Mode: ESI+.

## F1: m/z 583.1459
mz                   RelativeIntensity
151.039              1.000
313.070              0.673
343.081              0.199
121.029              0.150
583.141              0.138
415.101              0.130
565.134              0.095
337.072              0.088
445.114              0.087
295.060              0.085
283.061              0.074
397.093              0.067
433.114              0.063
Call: C29H27O13+; most likely C29H26O13 as [M+H]+. No structure assigned. Likely class: Flavonoids. Estimated probability 0.98. Observed at 328 s.
Annotated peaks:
- m/z 121.029 C7H5O2+
- m/z 151.039 C8H7O3+
- m/z 283.061 C16H11O5+
- m/z 295.060 C17H11O5+
- m/z 313.070 C17H13O6+
- m/z 337.072 C19H13O6+
- m/z 343.081 C18H15O7+
- m/z 397.093 C21H17O8+
- m/z 415.101 C21H19O9+
- m/z 433.114 C21H21O10+
- m/z 445.114 C22H21O10+
- m/z 565.134 C29H25O12+ (loss of H2O)
- m/z 583.141 C29H27O13+ (precursor)
Chance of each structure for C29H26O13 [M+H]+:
- 2''-O-Vanilloylvitexin, COc1cc(C(=O)OC2C(c3c(O)cc(O)c4c(=O)cc(-c5ccc(O)cc5)oc34)OC(CO)C(O)C2O)ccc1O: 0.06
- COc1cc(C(=O)OCC2OC(c3c(O)cc4oc(-c5ccc(O)cc5)cc(=O)c4c3O)C(O)C(O)C2O)ccc1O (in silico): 0.04
- other: 0.90

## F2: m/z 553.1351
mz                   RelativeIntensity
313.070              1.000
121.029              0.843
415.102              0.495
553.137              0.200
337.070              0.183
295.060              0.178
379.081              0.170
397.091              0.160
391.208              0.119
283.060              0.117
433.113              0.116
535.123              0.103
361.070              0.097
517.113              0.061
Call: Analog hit: Vitexin 2''-O-p-coumarate | O=C(C=Cc1ccc(O)cc1)OC1C(c2c(O)cc(O)c3c(=O)cc(-c4ccc(O)cc4)oc23)OC(CO)C(O)C1O | [M+H]+ | delta -26.0157 | -C2H2. Likely C28H24O12, observed as [M+H]+. The link is tentative. Observed at 329 s.
Annotated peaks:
- m/z 121.029 C7H5O2+
- m/z 283.060 C16H11O5+
- m/z 295.060 C17H11O5+
- m/z 313.070 C17H13O6+
- m/z 337.070 C19H13O6+
- m/z 379.081 C21H15O7+
- m/z 397.091 C21H17O8+
- m/z 415.102 C21H19O9+
- m/z 433.113 C21H21O10+
- m/z 553.137 C28H25O12+ (precursor)

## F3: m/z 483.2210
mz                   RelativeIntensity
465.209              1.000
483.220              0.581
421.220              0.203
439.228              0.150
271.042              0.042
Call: C22H36NaO10+; most likely C22H36O10 as [M+Na]+. No structure assigned. Estimated probability 0.94. Observed at 329 s.
Annotated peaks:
- m/z 271.042 C9H12NaO8+
- m/z 421.220 C21H34NaO7+ (loss of CH2O3)
- m/z 465.209 C22H34NaO9+ (loss of H2O)
- m/z 483.220 C22H36NaO10+ (precursor)

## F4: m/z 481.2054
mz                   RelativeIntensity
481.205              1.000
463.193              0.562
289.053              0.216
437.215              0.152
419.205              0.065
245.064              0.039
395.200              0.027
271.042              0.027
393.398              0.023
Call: C22H34NaO10+; most likely C22H34O10 as [M+Na]+. No structure assigned. Estimated probability 0.97. Observed at 330 s.
Annotated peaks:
- m/z 245.064 C8H14NaO7+
- m/z 271.042 C9H12NaO8+
- m/z 289.053 C9H14NaO9+
- m/z 419.205 C21H32NaO7+ (loss of CH2O3)
- m/z 437.215 C21H34NaO8+ (loss of CO2)
- m/z 463.193 C22H32NaO9+ (loss of H2O)
- m/z 481.205 C22H34NaO10+ (precursor)
Chance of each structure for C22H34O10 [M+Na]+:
- CC1=CC(O)CC(C)(C)C1C=CC(C)OC1OC(COC(=O)CC(=O)O)C(O)C(O)C1O (in silico): 0.10
- CC1=C(C=CC(C)O)C(C)(C)CC(OC2OC(COC(=O)CC(=O)O)C(O)C(O)C2O)C1 (in silico): 0.04
- other: 0.86

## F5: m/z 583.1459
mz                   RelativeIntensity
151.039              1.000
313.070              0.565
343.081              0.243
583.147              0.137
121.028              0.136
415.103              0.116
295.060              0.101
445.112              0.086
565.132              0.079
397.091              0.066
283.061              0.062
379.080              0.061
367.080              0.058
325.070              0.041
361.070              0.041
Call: C29H27O13+; most likely C29H26O13 as [M+H]+. No structure assigned. Likely class: Flavonoids. Estimated probability 0.98. Observed at 330 s.
Annotated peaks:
- m/z 121.028 C7H5O2+
- m/z 151.039 C8H7O3+
- m/z 283.061 C16H11O5+
- m/z 295.060 C17H11O5+
- m/z 313.070 C17H13O6+
- m/z 325.070 C18H13O6+
- m/z 343.081 C18H15O7+
- m/z 361.070 C21H13O6+
- m/z 367.080 C20H15O7+
- m/z 379.080 C21H15O7+
- m/z 397.091 C21H17O8+
- m/z 415.103 C21H19O9+
- m/z 445.112 C22H21O10+
- m/z 565.132 C29H25O12+ (loss of H2O)
- m/z 583.147 C29H27O13+ (precursor)
Chance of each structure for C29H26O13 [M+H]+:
- 2''-O-Vanilloylvitexin, COc1cc(C(=O)OC2C(c3c(O)cc(O)c4c(=O)cc(-c5ccc(O)cc5)oc34)OC(CO)C(O)C2O)ccc1O: 0.06
- COc1cc(C(=O)OCC2OC(c3c(O)cc4oc(-c5ccc(O)cc5)cc(=O)c4c3O)C(O)C(O)C2O)ccc1O (in silico): 0.04
- other: 0.90

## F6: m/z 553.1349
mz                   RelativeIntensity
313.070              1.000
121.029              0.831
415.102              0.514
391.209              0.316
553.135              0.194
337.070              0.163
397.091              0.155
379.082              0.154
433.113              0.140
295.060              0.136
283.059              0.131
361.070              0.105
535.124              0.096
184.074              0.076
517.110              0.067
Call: C28H25O12+; most likely C28H24O12 as [M+H]+. No structure assigned. Likely class: Flavonoids. Estimated probability 0.99. Observed at 330 s.
Annotated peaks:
- m/z 121.029 C7H5O2+
- m/z 283.059 C16H11O5+
- m/z 295.060 C17H11O5+
- m/z 313.070 C17H13O6+
- m/z 337.070 C19H13O6+
- m/z 361.070 C21H13O6+
- m/z 379.082 C21H15O7+
- m/z 397.091 C21H17O8+
- m/z 415.102 C21H19O9+
- m/z 433.113 C21H21O10+
- m/z 535.124 C28H23O11+ (loss of H2O)
- m/z 553.135 C28H25O12+ (precursor)
Chance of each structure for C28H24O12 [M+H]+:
- Vitexin 2''-p-hydroxybenzoate, O=C(OC1C(c2c(O)cc(O)c3c(=O)cc(-c4ccc(O)cc4)oc23)OC(CO)C(O)C1O)c1ccc(O)cc1: 0.09
- O=C(OC1C(c2c(O)cc3oc(-c4ccc(O)cc4)cc(=O)c3c2O)OC(CO)C(O)C1O)c1ccc(O)cc1 (in silico): 0.04
- other: 0.87

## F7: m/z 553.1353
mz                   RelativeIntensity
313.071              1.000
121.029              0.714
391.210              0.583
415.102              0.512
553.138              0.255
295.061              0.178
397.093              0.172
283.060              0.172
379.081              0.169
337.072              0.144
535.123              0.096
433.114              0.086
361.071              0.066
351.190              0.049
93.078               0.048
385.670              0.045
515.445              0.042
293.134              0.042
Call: C28H25O12+; most likely C28H24O12 as [M+H]+. No structure assigned. Likely class: Flavonoids. Estimated probability 0.98. Observed at 334 s.
Annotated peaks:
- m/z 121.029 C7H5O2+
- m/z 283.060 C16H11O5+
- m/z 293.134 C23H17+
- m/z 295.061 C17H11O5+
- m/z 313.071 C17H13O6+
- m/z 337.072 C19H13O6+
- m/z 361.071 C21H13O6+
- m/z 379.081 C21H15O7+
- m/z 397.093 C21H17O8+
- m/z 415.102 C21H19O9+
- m/z 433.114 C21H21O10+
- m/z 535.123 C28H23O11+ (loss of H2O)
- m/z 553.138 C28H25O12+ (precursor)
Chance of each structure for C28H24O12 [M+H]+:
- Vitexin 2''-p-hydroxybenzoate, O=C(OC1C(c2c(O)cc(O)c3c(=O)cc(-c4ccc(O)cc4)oc23)OC(CO)C(O)C1O)c1ccc(O)cc1: 0.09
- O=C(OC1C(c2c(O)cc3oc(-c4ccc(O)cc4)cc(=O)c3c2O)OC(CO)C(O)C1O)c1ccc(O)cc1 (in silico): 0.04
- other: 0.87

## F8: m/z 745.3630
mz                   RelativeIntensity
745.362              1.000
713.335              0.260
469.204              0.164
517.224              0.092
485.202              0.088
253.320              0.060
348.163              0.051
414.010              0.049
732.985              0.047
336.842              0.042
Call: Unknown. Observed at 334 s.

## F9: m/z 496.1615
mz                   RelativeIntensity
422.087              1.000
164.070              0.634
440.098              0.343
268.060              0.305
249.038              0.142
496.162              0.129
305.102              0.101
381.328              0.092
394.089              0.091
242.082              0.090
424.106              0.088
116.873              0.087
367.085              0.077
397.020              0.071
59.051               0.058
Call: Not annotated. Observed at 335 s.

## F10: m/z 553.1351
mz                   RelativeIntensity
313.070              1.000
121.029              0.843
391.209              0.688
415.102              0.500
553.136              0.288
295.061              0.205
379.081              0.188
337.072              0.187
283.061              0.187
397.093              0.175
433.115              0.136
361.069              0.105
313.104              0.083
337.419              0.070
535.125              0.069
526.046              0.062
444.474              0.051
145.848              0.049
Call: C28H25O12+; most likely C28H24O12 as [M+H]+. No structure assigned. Estimated probability 0.98. Observed at 335 s.
Annotated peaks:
- m/z 121.029 C7H5O2+
- m/z 283.061 C16H11O5+
- m/z 295.061 C17H11O5+
- m/z 313.070 C17H13O6+
- m/z 337.072 C19H13O6+
- m/z 361.069 C21H13O6+
- m/z 379.081 C21H15O7+
- m/z 397.093 C21H17O8+
- m/z 415.102 C21H19O9+
- m/z 433.115 C21H21O10+
- m/z 535.125 C28H23O11+ (loss of H2O)
- m/z 553.136 C28H25O12+ (precursor)
Chance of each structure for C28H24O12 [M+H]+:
- Vitexin 2''-p-hydroxybenzoate, O=C(OC1C(c2c(O)cc(O)c3c(=O)cc(-c4ccc(O)cc4)oc23)OC(CO)C(O)C1O)c1ccc(O)cc1: 0.09
- O=C(OC1C(c2c(O)cc3oc(-c4ccc(O)cc4)cc(=O)c3c2O)OC(CO)C(O)C1O)c1ccc(O)cc1 (in silico): 0.04
- other: 0.87

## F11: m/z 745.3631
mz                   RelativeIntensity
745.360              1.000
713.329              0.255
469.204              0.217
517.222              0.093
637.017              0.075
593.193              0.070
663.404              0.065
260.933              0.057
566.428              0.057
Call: No annotation. Observed at 335 s.

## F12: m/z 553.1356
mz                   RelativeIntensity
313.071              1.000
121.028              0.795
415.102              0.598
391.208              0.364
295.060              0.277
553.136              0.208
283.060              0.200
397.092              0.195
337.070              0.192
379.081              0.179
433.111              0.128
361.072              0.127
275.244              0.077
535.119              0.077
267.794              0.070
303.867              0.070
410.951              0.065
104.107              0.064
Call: C28H25O12+; most likely C28H24O12 as [M+H]+. No structure assigned. Likely class: Flavonoids. Estimated probability 0.99. Observed at 336 s.
Annotated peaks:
- m/z 121.028 C7H5O2+
- m/z 283.060 C16H11O5+
- m/z 295.060 C17H11O5+
- m/z 313.071 C17H13O6+
- m/z 337.070 C19H13O6+
- m/z 361.072 C21H13O6+
- m/z 379.081 C21H15O7+
- m/z 397.092 C21H17O8+
- m/z 415.102 C21H19O9+
- m/z 553.136 C28H25O12+ (precursor)
Chance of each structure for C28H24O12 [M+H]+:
- Vitexin 2''-p-hydroxybenzoate, O=C(OC1C(c2c(O)cc(O)c3c(=O)cc(-c4ccc(O)cc4)oc23)OC(CO)C(O)C1O)c1ccc(O)cc1: 0.09
- O=C(OC1C(c2c(O)cc3oc(-c4ccc(O)cc4)cc(=O)c3c2O)OC(CO)C(O)C1O)c1ccc(O)cc1 (in silico): 0.04
- other: 0.87

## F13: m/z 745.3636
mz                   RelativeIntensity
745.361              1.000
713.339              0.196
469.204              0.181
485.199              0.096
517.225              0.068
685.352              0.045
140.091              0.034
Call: Unassigned. Observed at 336 s.

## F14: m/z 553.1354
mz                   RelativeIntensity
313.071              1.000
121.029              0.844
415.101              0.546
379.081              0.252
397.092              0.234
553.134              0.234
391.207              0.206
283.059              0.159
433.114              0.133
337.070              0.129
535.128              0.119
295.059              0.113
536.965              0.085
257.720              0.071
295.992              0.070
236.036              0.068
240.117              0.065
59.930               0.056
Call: C28H25O12+; most likely C28H24O12 as [M+H]+. No structure assigned. Likely class: Flavonoids. Estimated probability 0.98. Observed at 336 s.
Annotated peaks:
- m/z 121.029 C7H5O2+
- m/z 283.059 C16H11O5+
- m/z 295.059 C17H11O5+
- m/z 313.071 C17H13O6+
- m/z 337.070 C19H13O6+
- m/z 379.081 C21H15O7+
- m/z 397.092 C21H17O8+
- m/z 415.101 C21H19O9+
- m/z 433.114 C21H21O10+
- m/z 553.134 C28H25O12+ (precursor)
Chance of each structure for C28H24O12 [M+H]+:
- Vitexin 2''-p-hydroxybenzoate, O=C(OC1C(c2c(O)cc(O)c3c(=O)cc(-c4ccc(O)cc4)oc23)OC(CO)C(O)C1O)c1ccc(O)cc1: 0.09
- O=C(OC1C(c2c(O)cc3oc(-c4ccc(O)cc4)cc(=O)c3c2O)OC(CO)C(O)C1O)c1ccc(O)cc1 (in silico): 0.04
- other: 0.87

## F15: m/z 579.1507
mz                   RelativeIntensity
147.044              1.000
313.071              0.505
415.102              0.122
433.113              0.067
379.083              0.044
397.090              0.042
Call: C30H27O12+; most likely C30H26O12 as [M+H]+. No structure assigned. Estimated probability 0.97. Observed at 342 s.
Annotated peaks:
- m/z 147.044 C9H7O2+
- m/z 313.071 C17H13O6+
- m/z 379.083 C21H15O7+
- m/z 397.090 C21H17O8+
- m/z 415.102 C21H19O9+
- m/z 433.113 C21H21O10+
Chance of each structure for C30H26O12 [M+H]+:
- Vitexin 2''-O-p-coumarate, O=C(C=Cc1ccc(O)cc1)OC1C(c2c(O)cc(O)c3c(=O)cc(-c4ccc(O)cc4)oc23)OC(CO)C(O)C1O: 0.32
- O=C(C=Cc1ccc(O)cc1)OCC1OC(c2c(O)cc(O)c3c(=O)cc(-c4ccc(O)cc4)oc23)C(O)C(O)C1O (in silico): 0.14
- other: 0.54

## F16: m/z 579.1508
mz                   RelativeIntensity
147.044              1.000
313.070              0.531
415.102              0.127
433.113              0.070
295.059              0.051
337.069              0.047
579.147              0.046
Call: C30H27O12+; most likely C30H26O12 as [M+H]+. No structure assigned. Estimated probability 0.99. Observed at 343 s.
Annotated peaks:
- m/z 147.044 C9H7O2+
- m/z 295.059 C17H11O5+
- m/z 313.070 C17H13O6+
- m/z 337.069 C19H13O6+
- m/z 415.102 C21H19O9+
- m/z 433.113 C21H21O10+
- m/z 579.147 C30H27O12+ (precursor)
Chance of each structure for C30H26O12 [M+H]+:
- Vitexin 2''-O-p-coumarate, O=C(C=Cc1ccc(O)cc1)OC1C(c2c(O)cc(O)c3c(=O)cc(-c4ccc(O)cc4)oc23)OC(CO)C(O)C1O: 0.32
- O=C(C=Cc1ccc(O)cc1)OCC1OC(c2c(O)cc(O)c3c(=O)cc(-c4ccc(O)cc4)oc23)C(O)C(O)C1O (in silico): 0.14
- other: 0.54

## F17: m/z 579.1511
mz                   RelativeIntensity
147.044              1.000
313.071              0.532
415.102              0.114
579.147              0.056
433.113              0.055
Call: C30H27O12+; most likely C30H26O12 as [M+H]+. No structure assigned. Likely class: Flavonoids. Estimated probability 0.99. Observed at 344 s.
Annotated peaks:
- m/z 147.044 C9H7O2+
- m/z 313.071 C17H13O6+
- m/z 415.102 C21H19O9+
- m/z 433.113 C21H21O10+
- m/z 579.147 C30H27O12+ (precursor)
Chance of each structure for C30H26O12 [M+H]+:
- Vitexin 2''-O-p-coumarate, O=C(C=Cc1ccc(O)cc1)OC1C(c2c(O)cc(O)c3c(=O)cc(-c4ccc(O)cc4)oc23)OC(CO)C(O)C1O: 0.32
- O=C(C=Cc1ccc(O)cc1)OCC1OC(c2c(O)cc(O)c3c(=O)cc(-c4ccc(O)cc4)oc23)C(O)C(O)C1O (in silico): 0.14
- other: 0.54

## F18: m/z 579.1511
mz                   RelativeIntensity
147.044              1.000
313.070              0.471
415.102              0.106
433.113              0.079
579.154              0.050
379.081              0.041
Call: C30H27O12+; most likely C30H26O12 as [M+H]+. No structure assigned. Likely class: Flavonoids. Estimated probability 0.99. Observed at 347 s.
Annotated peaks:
- m/z 147.044 C9H7O2+
- m/z 313.070 C17H13O6+
- m/z 379.081 C21H15O7+
- m/z 415.102 C21H19O9+
- m/z 433.113 C21H21O10+
- m/z 579.154 C30H27O12+ (precursor)
Chance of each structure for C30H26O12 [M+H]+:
- Vitexin 2''-O-p-coumarate, O=C(C=Cc1ccc(O)cc1)OC1C(c2c(O)cc(O)c3c(=O)cc(-c4ccc(O)cc4)oc23)OC(CO)C(O)C1O: 0.32
- O=C(C=Cc1ccc(O)cc1)OCC1OC(c2c(O)cc(O)c3c(=O)cc(-c4ccc(O)cc4)oc23)C(O)C(O)C1O (in silico): 0.14
- other: 0.54

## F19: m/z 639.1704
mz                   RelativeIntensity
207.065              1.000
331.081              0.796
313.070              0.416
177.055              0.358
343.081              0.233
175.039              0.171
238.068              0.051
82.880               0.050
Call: Ion formula C32H31O14+; adduct and structure open. Likely class: Flavonoids. Estimated probability 1.00. Observed at 348 s.
Annotated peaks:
- m/z 175.039 C10H7O3+
- m/z 177.055 C10H9O3+
- m/z 207.065 C11H11O4+
- m/z 313.070 C17H13O6+
- m/z 331.081 C17H15O7+
- m/z 343.081 C18H15O7+

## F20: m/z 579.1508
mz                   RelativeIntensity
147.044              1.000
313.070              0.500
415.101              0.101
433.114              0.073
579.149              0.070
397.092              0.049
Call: C30H27O12+; most likely C30H26O12 as [M+H]+. No structure assigned. Likely class: Flavonoids. Estimated probability 0.99. Observed at 348 s.
Annotated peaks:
- m/z 147.044 C9H7O2+
- m/z 313.070 C17H13O6+
- m/z 397.092 C21H17O8+
- m/z 415.101 C21H19O9+
- m/z 433.114 C21H21O10+
- m/z 579.149 C30H27O12+ (precursor)
Chance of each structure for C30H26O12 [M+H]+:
- Vitexin 2''-O-p-coumarate, O=C(C=Cc1ccc(O)cc1)OC1C(c2c(O)cc(O)c3c(=O)cc(-c4ccc(O)cc4)oc23)OC(CO)C(O)C1O: 0.32
- O=C(C=Cc1ccc(O)cc1)OCC1OC(c2c(O)cc(O)c3c(=O)cc(-c4ccc(O)cc4)oc23)C(O)C(O)C1O (in silico): 0.14
- other: 0.54

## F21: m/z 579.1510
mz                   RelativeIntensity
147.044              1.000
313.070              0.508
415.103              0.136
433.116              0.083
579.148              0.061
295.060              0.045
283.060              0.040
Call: C30H27O12+; most likely C30H26O12 as [M+H]+. No structure assigned. Estimated probability 0.98. Observed at 349 s.
Annotated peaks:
- m/z 147.044 C9H7O2+
- m/z 283.060 C16H11O5+
- m/z 295.060 C17H11O5+
- m/z 313.070 C17H13O6+
- m/z 415.103 C21H19O9+
- m/z 433.116 C21H21O10+
- m/z 579.148 C30H27O12+ (precursor)
Chance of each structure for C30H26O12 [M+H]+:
- Vitexin 2''-O-p-coumarate, O=C(C=Cc1ccc(O)cc1)OC1C(c2c(O)cc(O)c3c(=O)cc(-c4ccc(O)cc4)oc23)OC(CO)C(O)C1O: 0.32
- O=C(C=Cc1ccc(O)cc1)OCC1OC(c2c(O)cc(O)c3c(=O)cc(-c4ccc(O)cc4)oc23)C(O)C(O)C1O (in silico): 0.14
- other: 0.54

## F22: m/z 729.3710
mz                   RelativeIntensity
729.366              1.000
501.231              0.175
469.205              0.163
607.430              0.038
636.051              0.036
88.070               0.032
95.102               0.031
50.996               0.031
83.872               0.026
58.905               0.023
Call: Not annotated. Observed at 355 s.

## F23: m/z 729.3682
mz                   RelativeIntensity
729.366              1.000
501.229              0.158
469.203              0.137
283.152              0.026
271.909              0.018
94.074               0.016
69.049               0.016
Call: Unassigned. Observed at 357 s.

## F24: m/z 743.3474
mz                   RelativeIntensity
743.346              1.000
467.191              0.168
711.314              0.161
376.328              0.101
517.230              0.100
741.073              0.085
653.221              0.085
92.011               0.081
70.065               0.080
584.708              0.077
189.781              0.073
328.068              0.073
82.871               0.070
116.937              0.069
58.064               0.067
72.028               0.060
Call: Unassigned. Observed at 358 s.

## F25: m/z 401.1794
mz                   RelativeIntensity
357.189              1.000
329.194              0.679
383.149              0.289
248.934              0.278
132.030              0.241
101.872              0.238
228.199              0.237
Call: No confident match or formula. Observed at 358 s.

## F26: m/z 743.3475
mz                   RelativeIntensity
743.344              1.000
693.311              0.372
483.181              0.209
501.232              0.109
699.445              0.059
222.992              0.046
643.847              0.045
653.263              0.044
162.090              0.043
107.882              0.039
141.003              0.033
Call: Not annotated. Observed at 361 s.

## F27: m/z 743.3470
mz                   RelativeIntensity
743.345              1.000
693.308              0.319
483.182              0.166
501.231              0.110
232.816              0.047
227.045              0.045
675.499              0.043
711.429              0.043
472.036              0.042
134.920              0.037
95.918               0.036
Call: Not annotated. Observed at 361 s.

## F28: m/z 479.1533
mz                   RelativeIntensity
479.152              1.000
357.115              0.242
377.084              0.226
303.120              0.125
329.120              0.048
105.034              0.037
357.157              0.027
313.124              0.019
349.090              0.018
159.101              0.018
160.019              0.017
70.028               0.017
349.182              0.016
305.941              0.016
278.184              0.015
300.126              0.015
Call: No confident match or formula. Observed at 364 s.

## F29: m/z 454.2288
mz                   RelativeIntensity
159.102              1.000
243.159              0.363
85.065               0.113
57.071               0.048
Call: C19H36NO11+; most likely C19H32O11 as [M+NH4]+. No structure assigned. Estimated probability 0.99. Observed at 366 s.
Annotated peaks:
- m/z 57.071 C4H9+
- m/z 85.065 C5H9O+
- m/z 159.102 C8H15O3+
- m/z 243.159 C13H23O4+

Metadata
Organism: Calathea
Instrument: Orbitrap Fusion
Run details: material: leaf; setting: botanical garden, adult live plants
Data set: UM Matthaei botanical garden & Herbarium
